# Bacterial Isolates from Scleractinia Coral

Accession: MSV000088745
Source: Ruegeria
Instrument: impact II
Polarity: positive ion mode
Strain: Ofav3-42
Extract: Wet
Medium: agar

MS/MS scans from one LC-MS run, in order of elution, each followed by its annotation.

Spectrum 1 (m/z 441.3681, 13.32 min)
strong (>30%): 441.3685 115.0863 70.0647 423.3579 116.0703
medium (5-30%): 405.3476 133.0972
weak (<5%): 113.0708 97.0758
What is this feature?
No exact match. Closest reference: FA 17:1 amide of ornithine ([M+H]+ 383.3268), shifted by +58.0419 (+C3H6O). Formula C25H48N2O4, [M+H]+. Treat the relationship as a lead only.
Peak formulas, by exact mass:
m/z 70.0647 C4H8N+
m/z 97.0758 C5H9N2+
m/z 115.0863 C5H11N2O+
m/z 116.0703 C5H10NO2+
m/z 133.0972 C5H13N2O2+
m/z 405.3476 C25H45N2O2+ (loss of 2 H2O)
m/z 423.3579 C25H47N2O3+ (loss of H2O)
m/z 441.3685 C25H49N2O4+ precursor

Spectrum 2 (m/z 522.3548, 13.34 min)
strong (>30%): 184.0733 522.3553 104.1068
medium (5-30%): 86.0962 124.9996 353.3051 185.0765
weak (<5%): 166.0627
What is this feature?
Lipid: LPC 18:1 (C26H52NO7P, [M+H]+).
Peak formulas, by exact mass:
m/z 86.0962 C5H12N+
m/z 104.1068 C5H14NO+
m/z 124.9996 C2H6O4P+
m/z 166.0627 C5H13NO3P+
m/z 184.0733 C5H15NO4P+
m/z 353.3051 C22H41O3+
m/z 522.3553 C26H53NO7P+ precursor

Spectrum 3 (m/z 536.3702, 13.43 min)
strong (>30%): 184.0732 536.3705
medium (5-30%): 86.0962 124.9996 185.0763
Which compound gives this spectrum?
Lipid: LPC 19:1 (C27H54NO7P, [M+H]+).
Peak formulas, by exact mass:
m/z 86.0962 C5H12N+
m/z 124.9996 C2H6O4P+
m/z 184.0732 C5H15NO4P+
m/z 536.3705 C27H55NO7P+ precursor

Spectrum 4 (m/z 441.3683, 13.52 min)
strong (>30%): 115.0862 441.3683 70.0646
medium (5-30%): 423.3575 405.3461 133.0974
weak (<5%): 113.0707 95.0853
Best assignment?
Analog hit: FA 17:1 amide of ornithine | [M+H]+ | delta +58.0419 | +C3H6O. Ion C25H49N2O4+, neutral C25H48N2O4. The link is tentative.
Peak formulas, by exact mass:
m/z 70.0646 C4H8N+
m/z 95.0853 C7H11+
m/z 115.0862 C5H11N2O+
m/z 133.0974 C5H13N2O2+
m/z 405.3461 C25H45N2O2+ (loss of 2 H2O)
m/z 423.3575 C25H47N2O3+ (loss of H2O)
m/z 441.3683 C25H49N2O4+ precursor

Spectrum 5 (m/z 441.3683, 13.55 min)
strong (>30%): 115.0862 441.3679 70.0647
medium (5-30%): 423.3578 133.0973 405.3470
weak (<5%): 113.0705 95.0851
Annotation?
Level 3: related to FA 17:1 amide of ornithine, with +C3H6O (+58.0419 Da). That gives C25H48N2O4 ([M+H]+). The formula is firmer than the structure.
Peak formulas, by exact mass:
m/z 70.0647 C4H8N+
m/z 95.0851 C7H11+
m/z 115.0862 C5H11N2O+
m/z 133.0973 C5H13N2O2+
m/z 405.3470 C25H45N2O2+ (loss of 2 H2O)
m/z 423.3578 C25H47N2O3+ (loss of H2O)
m/z 441.3679 C25H49N2O4+ precursor

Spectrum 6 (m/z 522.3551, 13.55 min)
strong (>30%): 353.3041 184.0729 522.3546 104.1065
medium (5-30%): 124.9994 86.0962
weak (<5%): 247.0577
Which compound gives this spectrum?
Fragments are those of a lysophosphatidylcholine. Mass fits LPC 18:1, C26H52NO7P, as [M+H]+.
Peak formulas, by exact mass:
m/z 86.0962 C5H12N+
m/z 104.1065 C5H14NO+
m/z 124.9994 C2H6O4P+
m/z 184.0729 C5H15NO4P+
m/z 353.3041 C22H41O3+
m/z 522.3546 C26H53NO7P+ precursor

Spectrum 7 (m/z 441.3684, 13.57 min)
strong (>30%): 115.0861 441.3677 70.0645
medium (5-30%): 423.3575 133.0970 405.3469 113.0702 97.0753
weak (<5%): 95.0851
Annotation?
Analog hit: FA 17:1 amide of ornithine | [M+H]+ | delta +58.0419 | +C3H6O. Likely C25H48N2O4, observed as [M+H]+. The formula is firmer than the structure.
Peak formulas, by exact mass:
m/z 70.0645 C4H8N+
m/z 95.0851 C7H11+
m/z 97.0753 C5H9N2+
m/z 115.0861 C5H11N2O+
m/z 133.0970 C5H13N2O2+
m/z 405.3469 C25H45N2O2+ (loss of 2 H2O)
m/z 423.3575 C25H47N2O3+ (loss of H2O)
m/z 441.3677 C25H49N2O4+ precursor

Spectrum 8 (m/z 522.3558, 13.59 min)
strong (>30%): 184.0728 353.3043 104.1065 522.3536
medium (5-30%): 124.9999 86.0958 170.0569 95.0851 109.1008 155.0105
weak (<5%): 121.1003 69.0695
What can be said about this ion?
Lipid: LPC 18:1 (C26H52NO7P, [M+H]+).
Peak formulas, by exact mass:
m/z 69.0695 C5H9+
m/z 86.0958 C5H12N+
m/z 95.0851 C7H11+
m/z 104.1065 C5H14NO+
m/z 109.1008 C8H13+
m/z 121.1003 C9H13+
m/z 124.9999 C2H6O4P+
m/z 155.0105 C3H8O5P+
m/z 170.0569 C4H13NO4P+
m/z 184.0728 C5H15NO4P+
m/z 353.3043 C22H41O3+
m/z 522.3536 C26H53NO7P+ precursor
